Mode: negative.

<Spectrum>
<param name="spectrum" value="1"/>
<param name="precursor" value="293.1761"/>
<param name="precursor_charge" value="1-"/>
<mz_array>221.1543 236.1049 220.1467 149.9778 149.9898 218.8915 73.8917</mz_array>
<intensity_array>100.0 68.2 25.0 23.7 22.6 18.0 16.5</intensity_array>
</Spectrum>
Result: Composition C17H25O4-; not identified further. Retention time: 15.5 min. Energy setting: 35.
Peak assignments: 220.1467: C14H20O2-• | 221.1543: C14H21O2- (C3H4O2 lost) | 236.1049: C13H16O4-•

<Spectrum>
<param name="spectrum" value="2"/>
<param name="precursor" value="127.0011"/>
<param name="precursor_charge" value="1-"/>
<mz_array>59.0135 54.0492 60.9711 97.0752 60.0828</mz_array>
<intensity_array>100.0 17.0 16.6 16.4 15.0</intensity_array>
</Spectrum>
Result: Composition C3H4NaO4-; not identified further. This ion alone may not settle the call. Retention time: 15.5 min. Energy setting: 35.
Peak assignments: 59.0135: C2H3O2- (CHNaO2 lost)

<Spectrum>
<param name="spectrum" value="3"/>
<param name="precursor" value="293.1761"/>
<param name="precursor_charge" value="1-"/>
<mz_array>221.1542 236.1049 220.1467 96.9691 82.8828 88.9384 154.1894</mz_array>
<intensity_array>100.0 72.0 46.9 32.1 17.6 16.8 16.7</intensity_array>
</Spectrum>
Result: Composition C17H25O4-; not identified further. Retention time: 15.3 min. Energy setting: 35.
Peak assignments: 220.1467: C14H20O2-• | 221.1542: C14H21O2- (C3H4O2 lost) | 236.1049: C13H16O4-•

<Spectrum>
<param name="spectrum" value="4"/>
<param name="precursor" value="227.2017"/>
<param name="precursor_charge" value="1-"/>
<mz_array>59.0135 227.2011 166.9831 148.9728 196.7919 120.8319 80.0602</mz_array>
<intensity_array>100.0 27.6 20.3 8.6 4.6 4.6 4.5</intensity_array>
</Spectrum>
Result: Ion C14H27O2-, likely [M-H]- of C14H28O2; structure open. Likely class: Fatty Acyls. Retention time: 15.5 min. Energy setting: 35.
Structure candidates for C14H28O2 [M-H]-, most likely first: Dodecyl acetate, CCCCCCCCCCCCOC(C)=O: 0.11 | Myristic acid, CCCCCCCCCCCCCC(=O)O: 0.10 | none of these: 0.79
Peak assignments: 59.0135: C2H3O2- | 227.2011: C14H27O2- (precursor)

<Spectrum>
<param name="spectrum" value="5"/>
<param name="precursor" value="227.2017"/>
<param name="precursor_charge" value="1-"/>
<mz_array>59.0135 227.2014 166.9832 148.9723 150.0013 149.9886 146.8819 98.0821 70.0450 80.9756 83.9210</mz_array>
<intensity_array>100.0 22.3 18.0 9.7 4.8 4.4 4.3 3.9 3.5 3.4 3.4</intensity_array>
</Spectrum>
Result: Ion C14H27O2-, likely [M-H]- of C14H28O2; structure open. Likely class: Fatty Acyls. Retention time: 15.3 min. Energy setting: 35.
Structure candidates for C14H28O2 [M-H]-, most likely first: Dodecyl acetate, CCCCCCCCCCCCOC(C)=O: 0.11 | Myristic acid, CCCCCCCCCCCCCC(=O)O: 0.10 | none of these: 0.79
Peak assignments: 59.0135: C2H3O2- | 227.2014: C14H27O2- (precursor)

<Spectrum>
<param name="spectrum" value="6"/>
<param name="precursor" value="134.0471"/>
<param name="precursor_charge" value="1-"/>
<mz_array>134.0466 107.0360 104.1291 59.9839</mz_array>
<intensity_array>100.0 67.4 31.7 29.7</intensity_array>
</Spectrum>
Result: Composition C5H4N5-; not identified further. Retention time: 15.3 min. Energy setting: 35.
Peak assignments: 107.0360: C4H3N4- (HCN lost) | 134.0466: C5H4N5- (precursor)

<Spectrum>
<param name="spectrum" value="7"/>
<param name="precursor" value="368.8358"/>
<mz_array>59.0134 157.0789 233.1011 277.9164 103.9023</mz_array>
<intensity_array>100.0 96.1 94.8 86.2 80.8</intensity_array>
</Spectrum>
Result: Not annotated. Retention time: 15.6 min. Energy setting: 35.

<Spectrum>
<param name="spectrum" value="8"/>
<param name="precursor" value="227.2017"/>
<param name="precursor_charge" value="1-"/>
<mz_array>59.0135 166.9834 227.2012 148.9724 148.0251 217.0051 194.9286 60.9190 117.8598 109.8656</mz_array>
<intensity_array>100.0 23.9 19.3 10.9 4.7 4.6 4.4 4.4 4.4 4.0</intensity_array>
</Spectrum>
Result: Ion C14H27O2-, likely [M-H]- of C14H28O2; structure open. Likely class: Fatty Acyls. Retention time: 15.4 min. Energy setting: 35.
Structure candidates for C14H28O2 [M-H]-, most likely first: Dodecyl acetate, CCCCCCCCCCCCOC(C)=O: 0.11 | Myristic acid, CCCCCCCCCCCCCC(=O)O: 0.10 | none of these: 0.79
Peak assignments: 59.0135: C2H3O2- | 227.2012: C14H27O2- (precursor)

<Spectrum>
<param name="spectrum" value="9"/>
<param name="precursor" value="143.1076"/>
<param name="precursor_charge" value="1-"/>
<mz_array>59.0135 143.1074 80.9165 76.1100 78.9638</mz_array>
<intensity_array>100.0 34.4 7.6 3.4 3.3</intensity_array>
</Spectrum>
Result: Composition C8H15O2-; not identified further. Retention time: 15.6 min. Energy setting: 35.
Peak assignments: 59.0135: C2H3O2- (C6H12 lost) | 143.1074: C8H15O2- (precursor)

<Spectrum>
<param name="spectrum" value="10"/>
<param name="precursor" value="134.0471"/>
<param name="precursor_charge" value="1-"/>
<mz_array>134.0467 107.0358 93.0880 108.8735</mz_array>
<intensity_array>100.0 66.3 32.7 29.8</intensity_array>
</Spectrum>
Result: Composition C5H4N5-; not identified further. Retention time: 15.6 min. Energy setting: 35.
Peak assignments: 107.0358: C4H3N4- (HCN lost) | 134.0467: C5H4N5- (precursor)

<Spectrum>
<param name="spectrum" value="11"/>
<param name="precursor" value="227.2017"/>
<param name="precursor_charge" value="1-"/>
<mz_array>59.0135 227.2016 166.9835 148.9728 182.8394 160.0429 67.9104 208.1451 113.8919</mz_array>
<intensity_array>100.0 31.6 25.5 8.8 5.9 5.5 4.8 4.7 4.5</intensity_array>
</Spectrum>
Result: Ion C14H27O2-, likely [M-H]- of C14H28O2; structure open. Likely class: Fatty Acyls. Retention time: 15.6 min. Energy setting: 35.
Structure candidates for C14H28O2 [M-H]-, most likely first: Dodecyl acetate, CCCCCCCCCCCCOC(C)=O: 0.11 | Myristic acid, CCCCCCCCCCCCCC(=O)O: 0.10 | none of these: 0.79
Peak assignments: 59.0135: C2H3O2- | 227.2016: C14H27O2- (precursor)

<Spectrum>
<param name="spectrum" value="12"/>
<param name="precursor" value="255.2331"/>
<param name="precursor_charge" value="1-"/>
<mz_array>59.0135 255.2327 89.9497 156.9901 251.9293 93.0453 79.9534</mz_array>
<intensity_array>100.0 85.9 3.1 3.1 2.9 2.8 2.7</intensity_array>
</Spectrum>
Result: Ion C16H31O2-, likely [M-H]- of C16H32O2; structure open. Retention time: 15.3 min. Energy setting: 35.
Structure candidates for C16H32O2 [M-H]-, most likely first: Tetradecyl acetate, CCCCCCCCCCCCCCOC(C)=O: 0.15 | tetradecan-2-yl acetate, CCCCCCCCCCCCC(C)OC(C)=O: 0.04 | tetradecan-6-yl acetate, CCCCCCCCC(CCCCC)OC(C)=O: 0.04 | tetradecan-7-yl acetate, CCCCCCCC(CCCCCC)OC(C)=O: 0.03 | none of these: 0.74
Peak assignments: 59.0135: C2H3O2- | 255.2327: C16H31O2- (precursor)

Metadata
Sample origin: Vibrio cholerae
Acquired on: Thermo Fusion Orbitrap
Method: hilic neg
Strain: N16961 background
Material: bacterial cells
Data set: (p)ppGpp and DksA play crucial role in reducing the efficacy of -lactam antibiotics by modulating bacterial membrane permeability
